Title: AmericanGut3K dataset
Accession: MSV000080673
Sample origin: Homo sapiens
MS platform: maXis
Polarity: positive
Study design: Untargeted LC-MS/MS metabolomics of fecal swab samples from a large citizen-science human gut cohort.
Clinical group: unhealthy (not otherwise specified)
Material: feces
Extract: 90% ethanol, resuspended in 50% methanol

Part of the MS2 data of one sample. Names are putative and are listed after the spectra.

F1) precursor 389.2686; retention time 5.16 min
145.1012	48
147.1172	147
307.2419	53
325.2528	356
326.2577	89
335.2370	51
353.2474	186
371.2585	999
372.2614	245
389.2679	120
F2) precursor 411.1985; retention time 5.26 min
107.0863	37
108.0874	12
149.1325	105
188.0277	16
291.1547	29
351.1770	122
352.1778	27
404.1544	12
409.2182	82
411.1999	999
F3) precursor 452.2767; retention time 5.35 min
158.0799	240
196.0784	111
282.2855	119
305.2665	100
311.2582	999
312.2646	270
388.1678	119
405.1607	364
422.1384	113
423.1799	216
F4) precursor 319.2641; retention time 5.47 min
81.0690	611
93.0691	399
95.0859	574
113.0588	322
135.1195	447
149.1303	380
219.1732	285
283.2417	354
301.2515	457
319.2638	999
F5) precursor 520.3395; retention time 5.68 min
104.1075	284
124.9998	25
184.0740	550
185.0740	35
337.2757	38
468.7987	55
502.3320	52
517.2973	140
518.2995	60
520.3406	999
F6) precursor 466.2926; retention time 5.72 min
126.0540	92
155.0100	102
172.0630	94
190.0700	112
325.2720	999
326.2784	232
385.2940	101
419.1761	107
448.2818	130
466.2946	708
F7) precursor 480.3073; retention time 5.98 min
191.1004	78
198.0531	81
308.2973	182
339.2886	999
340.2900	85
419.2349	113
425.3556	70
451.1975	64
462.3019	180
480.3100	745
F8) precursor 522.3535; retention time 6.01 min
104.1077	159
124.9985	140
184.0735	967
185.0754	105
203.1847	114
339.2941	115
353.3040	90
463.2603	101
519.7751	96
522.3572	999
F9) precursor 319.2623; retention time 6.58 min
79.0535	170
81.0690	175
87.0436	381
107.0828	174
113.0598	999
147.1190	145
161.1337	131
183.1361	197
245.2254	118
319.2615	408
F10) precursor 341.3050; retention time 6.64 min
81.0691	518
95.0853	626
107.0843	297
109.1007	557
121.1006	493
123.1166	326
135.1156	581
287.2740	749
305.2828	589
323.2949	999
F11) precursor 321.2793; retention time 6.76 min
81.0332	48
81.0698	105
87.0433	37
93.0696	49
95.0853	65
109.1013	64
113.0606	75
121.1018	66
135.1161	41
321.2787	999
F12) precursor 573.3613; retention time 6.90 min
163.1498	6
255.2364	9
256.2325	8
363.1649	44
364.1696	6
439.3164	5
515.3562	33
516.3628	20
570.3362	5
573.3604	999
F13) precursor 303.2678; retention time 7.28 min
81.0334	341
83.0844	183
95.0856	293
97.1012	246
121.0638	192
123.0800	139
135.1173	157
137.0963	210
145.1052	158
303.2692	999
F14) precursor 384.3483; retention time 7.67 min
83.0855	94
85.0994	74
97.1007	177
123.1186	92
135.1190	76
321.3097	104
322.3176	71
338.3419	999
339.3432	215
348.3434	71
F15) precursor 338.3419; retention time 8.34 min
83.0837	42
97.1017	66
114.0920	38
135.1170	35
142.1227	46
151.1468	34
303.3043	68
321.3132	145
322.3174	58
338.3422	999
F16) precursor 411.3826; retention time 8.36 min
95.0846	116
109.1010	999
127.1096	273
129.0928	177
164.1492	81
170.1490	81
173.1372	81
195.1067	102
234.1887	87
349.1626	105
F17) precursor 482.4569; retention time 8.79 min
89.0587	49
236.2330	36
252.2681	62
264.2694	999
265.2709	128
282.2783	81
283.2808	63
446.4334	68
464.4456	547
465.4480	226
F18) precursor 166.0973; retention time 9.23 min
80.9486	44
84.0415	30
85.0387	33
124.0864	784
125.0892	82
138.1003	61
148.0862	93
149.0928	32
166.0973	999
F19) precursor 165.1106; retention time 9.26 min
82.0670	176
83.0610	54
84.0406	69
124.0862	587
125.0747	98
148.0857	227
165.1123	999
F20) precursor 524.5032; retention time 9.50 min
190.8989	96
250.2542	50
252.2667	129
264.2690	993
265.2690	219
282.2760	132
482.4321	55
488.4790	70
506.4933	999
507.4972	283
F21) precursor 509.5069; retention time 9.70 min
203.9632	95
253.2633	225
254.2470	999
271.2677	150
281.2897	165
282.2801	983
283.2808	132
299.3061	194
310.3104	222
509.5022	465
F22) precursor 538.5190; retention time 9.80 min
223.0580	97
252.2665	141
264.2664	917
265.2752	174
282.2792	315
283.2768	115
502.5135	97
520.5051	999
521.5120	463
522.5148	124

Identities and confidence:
F1 (389.2686): Ion formula C24H37O4+; adduct and structure open. Likely class: Steroids and steroid derivatives. (p = 1.00).
Fragment ions: 389.2679 C24H37O4+ precursor; 371.2585 C24H35O3+ (H2O lost); 353.2474 C24H33O2+ (2 H2O lost); 335.2370 C24H31O+ (3 H2O lost); 325.2528 C23H33O+ (CH2O2 + H2O lost); 307.2419 C23H31+ (CH6O4 lost); 147.1172 C11H15+; 145.1012 C11H13+
F2 (411.1985): Ion C19H32NaO8+, likely [M+Na]+ of C19H32O8; structure open. Likely class: Carboxylic acids and derivatives.
Fragment ions: 411.1999 C19H32NaO8+ precursor; 351.1770 C17H28NaO6+ (C2H4O2 lost); 291.1547 C15H24NaO4+ (C4H8O4 lost); 149.1325 C11H17+; 107.0863 C8H11+
F3 (452.2767): lysophosphatidylethanolamine; LPE 16:1; C21H42NO7P; [M+H]+.
Fragment ions: 311.2582 C19H35O3+ (C2H8NO4P lost); 305.2665 C17H37O4+ (C4H6NO3P lost); 158.0799 C7H12NO3+
F4 (319.2641): Ion formula C21H35O2+; adduct and structure open.
Possible structures (probability): 3alpha-hydroxy-5alpha-pregnan-20-one, CC(=O)C1CCC2C3CCC4CC(O)CCC4(C)C3CCC12C as [M+H]+ (0.15); 16-cyclopentyl-15-hydroxyhexadeca-11,13-dienoic acid, O=C(O)CCCCCCCCCC=CC=CC(O)CC1CCCC1 as [M+H-H2O]+ (0.04); not listed (0.81)
Fragment ions: 319.2638 C21H35O2+ precursor; 301.2515 C21H33O+ (H2O lost); 283.2417 C21H31+ (2 H2O lost); 219.1732 C15H23O+ (C6H12O lost); 113.0588 C6H9O2+; 95.0859 C7H11+; 93.0691 C7H9+; 81.0690 C6H9+
F5 (520.3395): [M+H]+ of LPC 18:2, C26H50NO7P (rule-based lipid annotation).
Fragment ions: 520.3406 C26H51NO7P+ precursor; 184.0740 C5H15NO4P+; 124.9998 C2H6O4P+; 104.1075 C5H14NO+
F6 (466.2926): [M+H]+ of LPE 17:1, C22H44NO7P (rule-based lipid annotation). The chain is known only by its carbons and double bonds.
Fragment ions: 466.2946 C22H45NO7P+ precursor; 448.2818 C22H43NO6P+ (H2O lost); 325.2720 C20H37O3+ (C2H8NO4P lost); 155.0100 C3H8O5P+; 126.0540 C6H8NO2+
F7 (480.3073): Level 3: LPE 18:1 | C23H46NO7P | [M+H]+. Double-bond position and branching are not determined.
Fragment ions: 480.3100 C23H47NO7P+ precursor; 339.2886 C21H39O3+ (C2H8NO4P lost); 198.0531 C5H13NO5P+
F8 (522.3535): [M+H]+ of LPC 18:1, C26H52NO7P (rule-based lipid annotation).
Fragment ions: 522.3572 C26H53NO7P+ precursor; 353.3040 C22H41O3+ (C4H12NO4P lost); 184.0735 C5H15NO4P+; 104.1077 C5H14NO+
F9 (319.2623): Ion formula C21H35O2+; adduct and structure open. (p = 1.00).
Fragment ions: 319.2615 C21H35O2+ precursor; 245.2254 C18H29+ (C3H6O2 lost); 113.0598 C6H9O2+; 87.0436 C4H7O2+; 81.0690 C6H9+; 79.0535 C6H7+
F10 (341.3050): Ion C21H41O3+, likely [M+H]+ of C21H40O3; structure open.
Possible structures for C21H40O3 [M+H]+ (probability): henicosa-12,15-diene-1,2,4-triol, CCCCCC=CCC=CCCCCCCCC(O)CC(O)CO (0.27); henicosa-12,15-diene-1,2,3-triol, CCCCCC=CCC=CCCCCCCCCC(O)C(O)CO (0.05); not listed (0.68)
Fragment ions: 323.2949 C21H39O2+ (H2O lost); 305.2828 C21H37O+ (2 H2O lost); 287.2740 C21H35+ (3 H2O lost); 135.1156 C10H15+; 123.1166 C9H15+; 121.1006 C9H13+; 109.1007 C8H13+; 107.0843 C8H11+; 95.0853 C7H11+; 81.0691 C6H9+
F11 (321.2793): Ion formula C21H37O2+; adduct and structure open.
Fragment ions: 321.2787 C21H37O2+ precursor; 135.1161 C10H15+ (C11H22O2 lost); 121.1018 C9H13+; 109.1013 C8H13+; 95.0853 C7H11+; 93.0696 C7H9+; 87.0433 C4H7O2+; 81.0698 C6H9+; 81.0332 C5H5O+
F12 (573.3613): Ion C28H54NaO10+, likely [M+Na]+ of C28H54O10; structure open. (p = 0.91).
Possible structures for C28H54O10 [M+Na]+ (probability): CCCCCCCCCCCCCC(=O)OCCOCCOCCOCCOCCOCCOCC(=O)O (in silico) (0.22); not listed (0.78)
Fragment ions: 573.3604 C28H54NaO10+ precursor; 363.1649 C16H27O9+
F13 (303.2678): Ion formula C21H35O+; adduct and structure open. (p = 1.00).
Possible structures for C21H34O [M+H]+ (probability): 2-[(8Z,11Z)-heptadeca-8,11-dienyl]furan, CCCCCC=CCC=CCCCCCCCc1ccco1 (0.11); not listed (0.89)
Fragment ions: 303.2692 C21H35O+ precursor; 137.0963 C9H13O+ (C12H22 lost); 135.1173 C10H15+ (C11H20O lost); 123.0800 C8H11O+ (C13H24 lost); 121.0638 C8H9O+ (C13H26 lost); 97.1012 C7H13+; 95.0856 C7H11+; 83.0844 C6H11+; 81.0334 C5H5O+
F14 (384.3483): Ion formula C23H46NO3+; adduct and structure open. (p = 0.97).
Fragment ions: 338.3419 C22H44NO+ (CH2O2 lost); 97.1007 C7H13+; 83.0855 C6H11+
F15 (338.3419): Ion C22H44NO+, likely [M+H]+ of C22H43NO; structure open. Likely class: Fatty Acyls.
Fragment ions: 338.3422 C22H44NO+ precursor; 321.3132 C22H41O+ (NH3 lost); 303.3043 C22H39+ (H2O + NH3 lost); 151.1468 C11H19+ (C11H25NO lost); 142.1227 C8H16NO+ (C14H28 lost); 135.1170 C10H15+; 114.0920 C6H12NO+; 97.1017 C7H13+
F16 (411.3826): Ion formula C26H51O3+; adduct and structure open. Likely class: Fatty Acyls.
Possible structures for C26H50O3 [M+H]+ (probability): 4-(oxolan-2-yl)butan-2-yl octadecanoate, CCCCCCCCCCCCCCCCCC(=O)OC(C)CCC1CCCO1 (0.14); 6-(oxiran-2-yl)hexyl octadecanoate, CCCCCCCCCCCCCCCCCC(=O)OCCCCCCC1CO1 (0.05); not listed (0.81)
Fragment ions: 109.1010 C8H13+; 95.0846 C7H11+
F17 (482.4569): Level 3: Cer 18:1;O2/12:0 | C30H59NO3 | [M+H]+.
Fragment ions: 464.4456 C30H58NO2+ (H2O lost); 446.4334 C30H56NO+ (2 H2O lost); 282.2783 C18H36NO+; 264.2694 C18H34N+; 252.2681 C17H34N+
F18 (166.0973): Ion C8H12N3O+, likely [M+H]+ of C8H11N3O; structure open. Likely class: Organonitrogen compounds. (p = 0.97).
Possible structures for C8H11N3O [M+H]+ (probability): N-(4,6-dimethylpyrimidin-2-yl)acetamide, CC(=O)Nc1nc(C)cc(C)n1 (0.05); N-(2,5-dimethylpyrimidin-4-yl)acetamide, CC(=O)Nc1nc(C)ncc1C (in silico) (0.05); not listed (0.90)
Fragment ions: 166.0973 C8H12N3O+ precursor; 148.0862 C8H10N3+ (H2O lost); 124.0864 C6H10N3+ (C2H2O lost); 85.0387 C3H5N2O+ (C5H7N lost)
F19 (165.1106): Ion formula C8H13N4+; adduct and structure open. (p = 0.92).
Fragment ions: 165.1123 C8H13N4+ precursor; 148.0857 C8H10N3+ (NH3 lost); 124.0862 C6H10N3+ (C2H3N lost); 83.0610 C4H7N2+ (C4H6N2 lost)
F20 (524.5032): Fragments are those of a ceramide. Mass fits Cer 18:1;O2/15:0, C33H65NO3, as [M+H]+.
Fragment ions: 506.4933 C33H64NO2+ (H2O lost); 488.4790 C33H62NO+ (2 H2O lost); 264.2690 C18H34N+; 252.2667 C17H34N+
F21 (509.5069): Ion C32H65N2O2+, likely [M+H]+ of C32H64N2O2; structure open. Likely class: Fatty Acyls. (p = 0.91).
Possible structures for C32H64N2O2 [M+H]+ (probability): N-[2-(tetradecanoylamino)ethyl]hexadecanamide, CCCCCCCCCCCCCCCC(=O)NCCNC(=O)CCCCCCCCCCCCC (0.50); not listed (0.50)
Fragment ions: 509.5022 C32H65N2O2+ precursor; 310.3104 C20H40NO+ (C12H25NO lost); 299.3061 C18H39N2O+; 282.2801 C18H36NO+; 254.2470 C16H32NO+; 253.2633 C16H33N2+
F22 (538.5190): ceramide; Cer 18:1;O2/16:0; C34H67NO3; [M+H]+.
Fragment ions: 520.5051 C34H66NO2+ (H2O lost); 282.2792 C18H36NO+; 264.2664 C18H34N+; 252.2665 C17H34N+
